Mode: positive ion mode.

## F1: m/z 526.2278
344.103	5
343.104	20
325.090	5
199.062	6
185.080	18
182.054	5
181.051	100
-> Ion C25H36NO11+, likely [M+NH4]+ of C25H32O11; structure open. Likely class: Tannins. Estimated probability 0.96. tR 208 s.
Chance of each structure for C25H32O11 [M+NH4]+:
- COc1cc(C(=O)OCC2OC(Oc3cc(C)c(O)cc3C(C)C)C(O)C(O)C2O)cc(OC)c1O (in silico) 11%
- COc1cc(C(=O)OCC2OC(OC(C)CCc3ccc(O)cc3)C(O)C(O)C2O)cc(OC)c1O (in silico) 3%
- none of these 86%

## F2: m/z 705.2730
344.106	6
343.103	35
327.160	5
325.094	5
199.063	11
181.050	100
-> The ion is C35H45O15+. Likely class: Lignan glycosides. Estimated probability 1.00. tR 218 s.

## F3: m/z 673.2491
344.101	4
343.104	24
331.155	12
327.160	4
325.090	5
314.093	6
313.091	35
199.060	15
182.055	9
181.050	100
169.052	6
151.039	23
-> The ion is C34H41O14+. Likely class: Tannins. Estimated probability 0.93. tR 220 s.

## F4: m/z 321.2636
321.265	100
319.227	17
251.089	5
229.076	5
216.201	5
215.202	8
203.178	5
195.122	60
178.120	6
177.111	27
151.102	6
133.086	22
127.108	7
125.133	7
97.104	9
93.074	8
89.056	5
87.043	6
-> Assigned ions: 203.178 C15H23+, 195.122 C8H19O5+, 125.133 C9H17+. Ion C17H37O5+, likely [M+H]+ of C17H36O5; structure open. Likely class: Organooxygen compounds. Estimated probability 0.94. tR 334 s.
Chance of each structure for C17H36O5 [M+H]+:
- 2-[2-[2-(2-nonoxyethoxy)ethoxy]ethoxy]ethanol, CCCCCCCCCOCCOCCOCCOCCO 34%
- 2-[2-[2-(2-nonan-3-yloxyethoxy)ethoxy]ethoxy]ethanol, CCCCCCC(CC)OCCOCCOCCOCCO 6%
- 2-[2-[2-(2-nonan-4-yloxyethoxy)ethoxy]ethoxy]ethanol, CCCCCC(CCC)OCCOCCOCCOCCO 5%
- 2-[2-[2-[2-(2-methyloctoxy)ethoxy]ethoxy]ethoxy]ethanol, CCCCCCC(C)COCCOCCOCCOCCO 4%
- 2-[2-[2-(2-nonan-5-yloxyethoxy)ethoxy]ethoxy]ethanol, CCCCC(CCCC)OCCOCCOCCOCCO 4%
- none of these 47%

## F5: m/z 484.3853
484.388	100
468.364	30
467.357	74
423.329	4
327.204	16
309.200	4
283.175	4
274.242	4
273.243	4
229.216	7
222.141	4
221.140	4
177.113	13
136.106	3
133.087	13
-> Fragments: 467.357 C24H51O8+, 177.113 C8H17O4+. Ion C24H54NO8+, likely [M+NH4]+ of C24H50O8; structure open. Likely class: Organooxygen compounds. Estimated probability 0.93. tR 357 s.
Chance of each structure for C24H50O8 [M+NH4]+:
- CCCCCCCCCCOCCOCCOCCOCCOCCOCCOCCO 48%
- CCCCCC(CCC)COCCOCCOCCOCCOCCOCCOCCO 4%
- CC(C)CCCCCCCOCCOCCOCCOCCOCCOCCOCCO 3%
- none of these 45%

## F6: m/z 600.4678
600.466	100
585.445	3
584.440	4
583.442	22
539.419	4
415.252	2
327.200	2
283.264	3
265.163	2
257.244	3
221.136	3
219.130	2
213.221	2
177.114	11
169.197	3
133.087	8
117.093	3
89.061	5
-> The ion is C30H66NO10+. Likely class: Organooxygen compounds. Estimated probability 1.00. tR 394 s.

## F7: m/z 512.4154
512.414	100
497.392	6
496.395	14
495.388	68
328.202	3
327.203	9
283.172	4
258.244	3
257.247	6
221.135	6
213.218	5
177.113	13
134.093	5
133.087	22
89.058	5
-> Peaks explained: 495.388 C26H55O8+, 327.203 C14H31O8+, 177.113 C8H17O4+. The ion is C26H58NO8+. Likely class: Organooxygen compounds. Estimated probability 0.99. tR 395 s.

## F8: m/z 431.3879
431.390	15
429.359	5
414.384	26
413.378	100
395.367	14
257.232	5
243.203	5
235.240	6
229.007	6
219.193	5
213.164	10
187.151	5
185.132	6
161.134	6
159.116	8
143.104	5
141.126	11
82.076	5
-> The ion is C29H51O2+. Estimated probability 0.98. tR 468 s.

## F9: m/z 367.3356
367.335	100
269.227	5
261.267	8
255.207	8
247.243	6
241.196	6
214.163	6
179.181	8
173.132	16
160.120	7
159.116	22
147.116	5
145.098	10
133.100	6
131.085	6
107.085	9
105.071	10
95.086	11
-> The ion is C27H43+. Likely class: Steroids and steroid derivatives. Estimated probability 0.99. tR 471 s.
Chance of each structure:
- 22R-hydroxycholesterol (LMST01010086), CC(C)CCC(O)C(C)C1CCC2C3CC=C4CC(O)CCC4(C)C3CCC12C as [M+H-2H2O]+ 11%
- CC(C)=CCCC(C)C1CCC2C3CC=C4C=CCCC4(C)C3CCC12C as [M+H]+ 4%
- CC(C)CCCC(C)C1CCC2C3=CC=C4C=CCCC4(C)C3CCC21C as [M+H]+ 4%
- 20S-Hydroxycholesterol, CC(C)CCCC(C)(O)C1CCC2C3CC=C4CC(O)CCC4(C)C3CCC21C as [M+H-2H2O]+ 4%
- none of these 77%

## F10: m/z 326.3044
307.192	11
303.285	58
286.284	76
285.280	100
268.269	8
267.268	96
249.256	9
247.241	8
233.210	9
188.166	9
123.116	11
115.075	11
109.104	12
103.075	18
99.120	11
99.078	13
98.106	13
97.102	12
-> The ion is C20H40NO2+. Estimated probability 0.95. tR 483 s.

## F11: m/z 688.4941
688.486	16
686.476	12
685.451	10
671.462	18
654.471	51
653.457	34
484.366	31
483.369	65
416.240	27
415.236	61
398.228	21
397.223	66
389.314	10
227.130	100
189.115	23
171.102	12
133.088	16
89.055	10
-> Assigned ions: 653.457 C37H65O9+, 484.366 C27H50NO6+, 483.369 C28H51O6+, 171.102 C9H15O3+. The ion is C37H70NO10+. Likely class: Glycerolipids. Estimated probability 0.96. tR 484 s.

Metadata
Sample origin: Homo sapiens
Acquired on: maXis
Study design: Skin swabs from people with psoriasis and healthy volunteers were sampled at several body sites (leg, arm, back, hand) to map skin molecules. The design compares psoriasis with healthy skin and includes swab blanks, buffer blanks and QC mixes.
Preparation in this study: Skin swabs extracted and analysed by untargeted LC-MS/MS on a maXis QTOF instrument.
Material: skin swab
Clinical group: psoriasis
Title: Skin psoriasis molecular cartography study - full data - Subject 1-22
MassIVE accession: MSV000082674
